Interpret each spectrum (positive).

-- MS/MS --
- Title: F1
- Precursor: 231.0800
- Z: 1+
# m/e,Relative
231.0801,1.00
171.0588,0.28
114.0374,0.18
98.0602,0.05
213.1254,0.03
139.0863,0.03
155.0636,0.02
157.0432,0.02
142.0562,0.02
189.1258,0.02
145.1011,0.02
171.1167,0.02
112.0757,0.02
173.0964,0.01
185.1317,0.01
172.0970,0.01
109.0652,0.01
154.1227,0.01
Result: C9H15N2O3S+ fits the precursor and fragments; [M+H]+ of C9H14N2O3S. Structure not assigned. tR 1.5 min.
Fragment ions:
- 231.0801: precursor
- 172.0970: C8H14NO3+
- 171.0588: C7H11N2OS+
- 157.0432: C6H9N2OS+
- 155.0636: C7H11N2S+
- 139.0863: C7H11N2O+
- 114.0374: C5H8NS+
- 112.0757: C6H10NO+
- 109.0652: C7H9O+
- 98.0602: C5H8NO+

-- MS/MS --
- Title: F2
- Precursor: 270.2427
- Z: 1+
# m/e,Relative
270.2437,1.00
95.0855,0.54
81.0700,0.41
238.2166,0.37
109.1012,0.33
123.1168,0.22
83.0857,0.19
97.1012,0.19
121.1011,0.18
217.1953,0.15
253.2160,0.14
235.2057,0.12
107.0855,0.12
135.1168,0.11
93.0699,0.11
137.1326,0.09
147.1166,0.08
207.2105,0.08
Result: The ion is C16H32NO2+. tR 10.2 min.
Fragment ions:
- 270.2437: precursor
- 253.2160: C16H29O2+
- 238.2166: C15H28NO+
- 235.2057: C16H27O+
- 217.1953: C16H25+
- 207.2105: C15H27+
- 147.1166: C11H15+
- 137.1326: C10H17+
- 135.1168: C10H15+
- 123.1168: C9H15+
- 121.1011: C9H13+
- 109.1012: C8H13+
- 107.0855: C8H11+
- 97.1012: C7H13+
- 95.0855: C7H11+
- 93.0699: C7H9+
- 83.0857: C6H11+
- 81.0700: C6H9+

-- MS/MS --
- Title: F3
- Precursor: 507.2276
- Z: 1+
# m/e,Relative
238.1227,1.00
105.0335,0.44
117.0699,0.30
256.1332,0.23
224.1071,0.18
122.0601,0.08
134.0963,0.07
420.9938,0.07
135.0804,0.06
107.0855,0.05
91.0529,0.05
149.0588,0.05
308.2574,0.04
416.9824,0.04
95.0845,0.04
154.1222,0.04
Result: C32H31N2O4+; most likely C32H30N2O4 as [M+H]+. No structure assigned. Class: Carboxylic acids and derivatives. tR 10.2 min.
Fragment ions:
- 256.1332: C16H18NO2+
- 238.1227: C16H16NO+
- 224.1071: C15H14NO+
- 154.1222: C9H16NO+
- 135.0804: C9H11O+
- 134.0963: C9H12N+
- 122.0601: C7H8NO+
- 117.0699: C9H9+
- 107.0855: C8H11+
- 105.0335: C7H5O+
Candidates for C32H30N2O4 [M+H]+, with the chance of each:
- Asperphenamate, O=C(NC(COC(=O)C(Cc1ccccc1)NC(=O)c1ccccc1)Cc1ccccc1)c1ccccc1: 16%
- other: 84%

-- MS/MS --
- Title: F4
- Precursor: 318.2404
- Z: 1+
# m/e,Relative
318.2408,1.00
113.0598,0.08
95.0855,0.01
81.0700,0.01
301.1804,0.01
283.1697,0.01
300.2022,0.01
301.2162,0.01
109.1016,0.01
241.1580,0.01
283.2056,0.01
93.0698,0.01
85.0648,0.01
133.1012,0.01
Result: The ion is C18H33NNaO2+. Another ion of the same compound would help confirm this. tR 10.4 min.
Fragment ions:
- 318.2408: precursor
- 133.1012: C10H13+
- 113.0598: C6H9O2+
- 109.1016: C8H13+
- 95.0855: C7H11+
- 93.0698: C7H9+
- 85.0648: C5H9O+
- 81.0700: C6H9+

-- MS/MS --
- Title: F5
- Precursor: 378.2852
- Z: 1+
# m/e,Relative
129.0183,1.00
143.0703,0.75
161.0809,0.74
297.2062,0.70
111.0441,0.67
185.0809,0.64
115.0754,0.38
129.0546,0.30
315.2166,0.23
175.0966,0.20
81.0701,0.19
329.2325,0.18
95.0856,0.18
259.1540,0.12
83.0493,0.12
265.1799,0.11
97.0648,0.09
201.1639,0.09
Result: C19H40NO6+; most likely C19H36O6 as [M+NH4]+. No structure assigned. tR 10.6 min.
Fragment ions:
- 329.2325: C18H33O5+
- 315.2166: C17H31O5+
- 297.2062: C17H29O4+
- 265.1799: C16H25O3+
- 201.1639: C15H21+
- 185.0809: C9H13O4+
- 175.0966: C8H15O4+
- 161.0809: C7H13O4+
- 143.0703: C7H11O3+
- 129.0546: C6H9O3+
- 129.0183: C5H5O4+
- 115.0754: C6H11O2+
- 111.0441: C6H7O2+
- 97.0648: C6H9O+
- 95.0856: C7H11+
- 83.0493: C5H7O+
- 81.0701: C6H9+

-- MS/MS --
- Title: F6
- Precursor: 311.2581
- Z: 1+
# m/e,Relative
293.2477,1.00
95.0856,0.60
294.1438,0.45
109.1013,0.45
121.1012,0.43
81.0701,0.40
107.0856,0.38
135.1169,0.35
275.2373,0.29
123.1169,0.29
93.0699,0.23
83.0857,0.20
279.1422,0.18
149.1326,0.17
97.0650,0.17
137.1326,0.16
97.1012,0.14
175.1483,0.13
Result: The ion is C19H35O3+. tR 10.8 min.
Fragment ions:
- 293.2477: C19H33O2+
- 275.2373: C19H31O+
- 149.1326: C11H17+
- 137.1326: C10H17+
- 135.1169: C10H15+
- 123.1169: C9H15+
- 121.1012: C9H13+
- 109.1013: C8H13+
- 107.0856: C8H11+
- 97.1012: C7H13+
- 97.0650: C6H9O+
- 95.0856: C7H11+
- 93.0699: C7H9+
- 83.0857: C6H11+
- 81.0701: C6H9+

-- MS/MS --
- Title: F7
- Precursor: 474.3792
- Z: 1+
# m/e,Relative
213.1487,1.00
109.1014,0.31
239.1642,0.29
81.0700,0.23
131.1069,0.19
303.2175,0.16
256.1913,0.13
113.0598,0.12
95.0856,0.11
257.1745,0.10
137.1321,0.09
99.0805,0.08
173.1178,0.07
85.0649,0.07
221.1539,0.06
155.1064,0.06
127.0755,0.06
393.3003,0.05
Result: Best ion formula, uncertain: C26H52NO6+. tR 11.7 min.
Fragment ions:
- 393.3003: C24H41O4+
- 303.2175: C16H31O5+
- 257.1745: C14H25O4+
- 256.1913: C14H26NO3+
- 239.1642: C14H23O3+
- 221.1539: C14H21O2+
- 213.1487: C12H21O3+
- 173.1178: C9H17O3+
- 155.1064: C9H15O2+
- 137.1321: C10H17+
- 131.1069: C7H15O2+
- 127.0755: C7H11O2+
- 113.0598: C6H9O2+
- 109.1014: C8H13+
- 99.0805: C6H11O+
- 95.0856: C7H11+
- 85.0649: C5H9O+
- 81.0700: C6H9+

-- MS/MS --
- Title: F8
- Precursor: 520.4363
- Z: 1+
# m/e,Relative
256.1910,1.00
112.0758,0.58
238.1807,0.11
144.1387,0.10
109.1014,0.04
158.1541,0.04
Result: Best ion formula, uncertain: C32H58NO4+. tR 12.0 min.
Fragment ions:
- 256.1910: C14H26NO3+
- 238.1807: C14H24NO2+
- 158.1541: C9H20NO+
- 144.1387: C8H18NO+
- 112.0758: C6H10NO+
- 109.1014: C8H13+

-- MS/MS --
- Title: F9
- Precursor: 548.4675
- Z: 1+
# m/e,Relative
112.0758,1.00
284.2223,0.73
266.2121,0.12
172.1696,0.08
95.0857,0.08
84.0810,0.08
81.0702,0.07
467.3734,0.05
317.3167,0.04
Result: The ion is C34H62NO4+. tR 12.5 min.
Fragment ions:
- 284.2223: C16H30NO3+
- 266.2121: C16H28NO2+
- 172.1696: C10H22NO+
- 112.0758: C6H10NO+
- 95.0857: C7H11+
- 84.0810: C5H10N+
- 81.0702: C6H9+

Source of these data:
Source given for the study: environmental samples
MS platform: Q Exactive
Study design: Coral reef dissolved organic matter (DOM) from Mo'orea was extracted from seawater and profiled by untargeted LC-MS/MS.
Setting: coral reef, Mo'orea
Method: Q Exactive LC-MS/MS, PPL extract
Material: seawater DOM (PPL extract)
Study: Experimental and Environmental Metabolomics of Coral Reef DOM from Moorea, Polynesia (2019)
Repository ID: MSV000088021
